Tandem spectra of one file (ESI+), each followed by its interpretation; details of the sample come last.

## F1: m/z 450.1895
99.057,31|112.038,7|127.052,10|127.116,4|130.051,53 C5H8NO3+|131.048,7|
136.044,7 C4H10NO2S+|145.062,100 C5H9N2O3+|153.066,26 C7H9N2O2+|160.004,5|164.035,5 C8H6NO3+|166.050,5 C8H8NO3+|
175.080,6|177.033,44|178.015,14|179.029,5 C8H7N2OS+|181.060,37|182.095,4|
186.105,4 C8H16N3S+|193.058,5|195.044,23|199.071,27|200.076,10|202.136,5|
210.090,4 C6H16N3O3S+|211.070,10|217.082,5 C8H13N2O5+|231.047,8 C13H11O2S+|239.060,5|243.043,6|
249.051,7|256.090,8|258.092,7 C10H16N3O3S+|274.106,7|288.059,9|306.073,10
ID: Likely formula C18H31N3O8S ([M+H]+, ion C18H32N3O8S+). RT 168 s.

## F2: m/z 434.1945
99.060,3|99.081,10 C6H11O+|109.092,3|109.103,4|110.103,4|116.018,6|
117.040,4|127.113,22 C8H15O+|130.052,5|137.106,4|144.008,4|146.117,3|
156.065,3|159.084,100 C8H15OS+|159.169,3|160.070,3|160.090,11 C6H14N3S+|162.025,24 C8H6N2S+•|
170.029,5 C3H8NO7+|179.049,21|184.113,4 C13H14N+|187.053,4|199.074,4|202.125,26|
203.131,4|227.052,3|233.057,9 C11H9N2O4+|244.069,3|271.143,3|287.145,23 C16H21N3S+•|
290.154,3|291.163,3|297.123,3|333.087,3|359.159,7|360.163,5
ID: Likely formula C18H31N3O7S ([M+H]+, ion C18H32N3O7S+). RT 204 s.
Candidates for C18H31N3O7S [M+H]+, with the chance of each: 0.20 CCCCCC(=O)CCSCC(NC(=O)CCC(N)C(=O)O)C(=O)NCC(=O)O (in silico); 0.80 not listed

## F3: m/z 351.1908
100.114,5|105.071,4|114.128,15 C7H16N+|117.065,3|120.082,6 C8H10N+|130.066,3|
132.082,55|135.082,4|192.102,100 C11H14NO2+|193.107,12|233.163,4
ID: Likely formula C18H26N2O5 ([M+H]+, ion C18H27N2O5+). RT 216 s.
Candidates for C18H26N2O5 [M+H]+, with the chance of each: 0.37 CC(C)CC(NC(=O)C(Cc1ccccc1)NCCC(=O)O)C(=O)O; 0.63 not listed

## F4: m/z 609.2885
138.052,4 C5H9NNaO2+|140.068,2|201.124,2 C9H17N2O3+|213.093,1|213.125,3|221.159,1|
234.111,4 C11H17NNaO3+|235.103,6 C7H15N4O5+|236.056,2 C11H10NO5+|236.105,2|245.064,1|251.140,2|
256.100,3 C18H12N2+•|259.166,3 C12H23N2O4+|262.132,2 C15H17N3Na+|263.128,2|302.104,3 C16H16NO5+|303.038,2|
304.198,1|316.153,1|369.175,8 C14H26N4NaO6+|370.158,2 C14H25N3NaO7+|370.186,2|415.182,18|
416.187,3|484.240,2|496.231,2 C26H35NNaO7+|497.257,2|512.236,32 C25H35N3NaO7+|513.242,8|
565.299,4 C29H42N4NaO6+|567.301,1|581.283,3|581.320,2|582.308,2|609.290,100 C30H42N4NaO8+ (precursor)
ID: Likely formula C30H42N4O8 ([M+Na]+, ion C30H42N4NaO8+). RT 239 s.

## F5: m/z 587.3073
116.072,12 C5H10NO2+|178.051,6 C9H8NO3+|213.123,100 C10H17N2O3+|214.127,12|232.096,5|234.112,81 C13H16NO3+|
235.115,11|262.107,30 C14H16NO4+|263.112,4
ID: Composition C30H43N4O8+; not identified further. Another ion of the same compound would help confirm this. RT 240 s.

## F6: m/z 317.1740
95.081,4|110.066,4|133.102,4|136.074,4|143.085,5|145.066,8 C10H9O+|
150.007,4|157.062,4|157.102,4|167.085,7|171.076,16|172.087,6|
185.102,4|185.128,4|186.097,4|189.091,100 C12H13O2+|190.098,13 C12H14O2+•|191.084,4|
194.109,7|198.070,4|201.090,6|201.128,6 C14H17O+|202.109,4|203.083,4|
205.074,4|209.133,9 C16H17+|215.108,6 C14H15O2+|216.116,5|221.065,4|227.133,5|
228.044,4|230.118,4|231.091,5|239.098,4|279.039,4|317.174,12 C19H25O4+ (precursor)
ID: Composition C19H25O4+; not identified further. RT 263 s.

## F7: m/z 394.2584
107.087,18|109.103,24|119.087,16|121.103,43|133.102,17 C10H13+|135.118,28 C10H15+|
139.112,17 C9H15O+|145.103,11|147.117,33 C11H15+|149.134,54 C11H17+|158.081,12 C7H12NO3+|159.117,20 C12H15+|
161.132,41 C12H17+|163.114,14|163.149,14 C12H19+|172.097,24 C8H14NO3+|173.132,16 C13H17+|175.150,37|
177.127,21 C12H17O+|191.108,14 C12H15O2+|191.143,57 C13H19O+|199.147,12|200.128,32 C10H18NO3+|214.143,40 C11H20NO3+|
231.211,14 C17H27+|252.160,12 C14H22NO3+|254.172,12|255.212,37 C19H27+|256.213,12|266.174,32|
273.221,97 C19H29O+|283.206,23 C20H27O+|301.216,50 C20H29O2+|348.252,100 C21H34NO3+|349.257,13|376.246,12
ID: Likely formula C22H35NO5 ([M+H]+, ion C22H36NO5+). RT 292 s.

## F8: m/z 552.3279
104.108,17 C5H14NO+|125.001,5 C2H6O4P+|184.074,100 C5H15NO4P+|185.076,10|464.238,16
ID: Likely formula C26H50NO9P ([M+H]+, ion C26H51NO9P+). RT 299 s.

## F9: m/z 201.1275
107.051,16|115.038,5|115.056,12|117.070,21 C9H9+|119.050,6 C8H7O+|128.064,4|
130.079,13|131.048,29 C9H7O+|131.074,5|132.058,12 C9H8O+•|132.959,5|133.070,9|
134.072,10|141.006,6|144.056,70|145.065,82 C10H9O+|145.099,22|145.863,5|
146.067,11|147.075,4|155.062,29|156.060,7|156.090,7|157.065,15 C11H9O+|
158.073,69 C11H10O+•|159.073,12|161.047,6|171.094,5|173.097,100 C12H13O+|174.097,19|
177.040,5|177.974,5|190.095,5|193.119,6|199.012,5|201.124,14
ID: Composition C14H17O+; not identified further. RT 303 s.

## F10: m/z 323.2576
95.086,17 C7H11+|99.082,6|105.072,9|107.086,20 C8H11+|109.102,27 C8H13+|121.102,33 C9H13+|
123.116,11 C9H15+|124.119,4|133.101,14 C10H13+|135.117,63 C10H15+|136.122,9|139.113,6 C9H15O+|
147.119,11|149.133,100 C11H17+|150.139,10|161.129,6|163.149,32 C12H19+|173.132,6|
175.148,10 C13H19+|177.164,24 C13H21+|178.166,5|181.121,8|181.157,4|187.148,8|
189.164,25 C14H21+|191.179,12 C14H23+|195.134,5|195.175,7 C13H23O+|203.184,9|217.156,4|
221.185,5|259.239,20|277.253,64 C19H33O+|278.257,6|287.234,8|305.247,10 C20H33O2+
ID: Formula C20H34O3, ion [M+H]+. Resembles Imbricatolic Acid (C1CC(=C)C(CCC(C)CCO)C2(C)CCCC(C)(C(=O)O)C12) but not peak for peak; possibly an isomer. RT 344 s.

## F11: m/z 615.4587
301.213,12 C18H30NaO2+|319.223,100 C18H32NaO3+|320.226,21
ID: Composition C36H64NaO6+; not identified further. RT 364 s.

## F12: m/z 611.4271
183.150,7|211.146,21|296.195,22|297.192,4|317.209,100 C18H30NaO3+|318.213,16|
319.211,5 C16H31O6+|324.230,3|381.249,10
ID: Composition C36H60NaO6+; not identified further. Another ion of the same compound would help confirm this. RT 373 s.

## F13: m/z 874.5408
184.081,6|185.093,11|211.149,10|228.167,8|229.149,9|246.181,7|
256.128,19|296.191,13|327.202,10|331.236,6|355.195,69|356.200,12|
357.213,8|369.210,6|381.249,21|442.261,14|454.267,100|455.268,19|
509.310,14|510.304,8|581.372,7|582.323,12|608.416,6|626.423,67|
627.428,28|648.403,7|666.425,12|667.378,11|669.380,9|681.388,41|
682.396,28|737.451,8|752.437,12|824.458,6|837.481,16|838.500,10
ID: No annotation. RT 395 s.

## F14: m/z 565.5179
95.087,17|97.102,15 C7H13+|107.087,14|109.103,20|111.082,8|111.119,11|
121.104,27|123.117,9 C9H15+|125.096,12 C8H13O+|135.118,44 C10H15+|137.133,9 C10H17+|139.110,17|
149.133,38 C11H17+|151.149,11 C11H19+|153.128,12 C10H17O+|163.149,17 C12H19+|165.165,12|167.143,14 C11H19O+|
177.164,20 C13H21+|181.161,12|191.181,16 C14H23+|192.182,5|195.173,11|205.193,6|
209.191,6 C14H25O+|247.241,65 C18H31+|248.245,22|265.252,100 C18H33O+|266.257,17|282.278,6|
283.265,6 C18H35O2+|284.292,8|287.123,10|312.328,5|529.500,9 C36H65O2+|530.503,5
ID: Composition C36H69O4+; not identified further. RT 468 s.

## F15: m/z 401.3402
95.088,13|105.071,8 C8H9+|107.088,7|109.102,12 C8H13+|123.119,6|131.088,8|
133.102,10 C10H13+|135.117,10 C10H15+|145.102,9 C11H13+|147.119,13|149.097,6 C10H13O+|149.130,7|
157.102,13 C12H13+|159.119,16|161.095,7|163.113,10 C11H15O+|163.151,5|173.131,7|
175.113,29 C12H15O+|176.114,5|185.134,8 C14H17+|187.150,7|197.132,8 C15H17+|207.213,6|
211.146,7|213.166,8|229.160,7 C16H21O+|239.179,7|247.238,5|253.195,11|
285.260,6|365.320,16 C27H41+|366.318,7|383.330,33 C27H43O+|384.337,9|401.341,100 C27H45O2+ (precursor)
ID: Likely formula C27H44O2 ([M+H]+, ion C27H45O2+). RT 491 s.
Candidates for C27H44O2 [M+H]+, with the chance of each: 0.30 7-Oxocholesterol, CC(C)CCCC(C)C1CCC2C3C(=O)C=C4CC(O)CCC4(C)C3CCC12C; 0.05 CC(C)CCCC(C)C1CCC2C3C(C=O)=C4CC(O)CCC4(C)C3CCC12C; 0.05 alfacalcidol, C=C1C(=CC=C2CCCC3(C)C2CCC3C(C)CCCC(C)C)CC(O)CC1O; 0.60 not listed

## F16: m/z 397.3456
105.075,12|133.102,15 C10H13+|135.118,14|143.087,32 C11H11+|145.100,37|155.085,22|
157.101,27 C12H13+|159.117,61 C12H15+|169.098,23|171.118,59|173.133,30 C13H17+|183.118,43 C14H15+|
185.132,40|187.145,13|196.123,14|197.132,69 C15H17+|198.142,16 C15H18+•|199.147,64 C15H19+|
200.153,16|200.239,12|211.148,100 C16H19+|212.151,15|213.164,76 C16H21+|214.172,16 C16H22+•|
225.164,71 C17H21+|226.167,14|229.161,17|231.175,14 C16H23O+|239.179,47 C18H23+|252.185,12|
253.195,41 C19H25+|284.330,18|379.335,61 C28H43+|380.423,48|381.426,14|397.349,22 C28H45O+ (precursor)
ID: Composition C28H45O+; not identified further. RT 498 s.

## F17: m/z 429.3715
120.095,5|121.096,6|136.086,6|138.071,8|145.106,7|149.099,22|
150.097,5|151.076,19 C9H11O2+|161.101,8|161.131,6|163.111,16 C11H15O+|163.148,6 C12H19+|
165.092,100 C10H13O2+|173.076,6|173.133,11 C13H17+|175.112,17 C12H15O+|176.084,7|177.089,18|
187.108,14|189.131,10|191.105,29|201.130,7|203.123,9|204.105,7|
205.119,26|219.137,20 C14H19O2+|225.162,6|229.195,6 C17H25+|233.114,7|282.316,6|
303.240,7|401.338,6|411.395,6|414.349,6|427.304,17|427.384,6
ID: Composition C29H49O2+; not identified further. RT 545 s.

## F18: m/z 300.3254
128.140,4|170.190,6 C11H24N+|171.199,3|198.223,3|212.233,10|254.285,100 C17H36N+|
255.290,15|298.350,14|300.326,24 C19H42NO+ (precursor)
ID: Composition C19H42NO+; not identified further. RT 563 s.

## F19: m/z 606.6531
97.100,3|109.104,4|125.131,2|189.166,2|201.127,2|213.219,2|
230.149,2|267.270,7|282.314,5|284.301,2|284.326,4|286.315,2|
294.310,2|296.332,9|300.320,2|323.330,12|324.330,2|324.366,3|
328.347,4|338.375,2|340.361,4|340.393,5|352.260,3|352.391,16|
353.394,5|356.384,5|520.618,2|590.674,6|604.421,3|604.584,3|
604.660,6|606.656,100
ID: Unknown. RT 568 s.

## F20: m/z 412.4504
284.331,7 C19H42N+|300.327,3|324.363,3|338.380,15 C23H48N+|339.382,4|356.388,100 C23H50NO+|
357.389,26|410.435,16
ID: Tentative composition C27H58NO+. RT 640 s.

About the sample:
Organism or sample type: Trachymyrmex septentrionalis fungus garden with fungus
Acquired on: maXis
Sample metadata: method: C18 reverse phase, ESI positive, maXis Q-TOF; extract: dichloromethane-methanol 2:1; strain: JKS1884; material: fungus garden
Project: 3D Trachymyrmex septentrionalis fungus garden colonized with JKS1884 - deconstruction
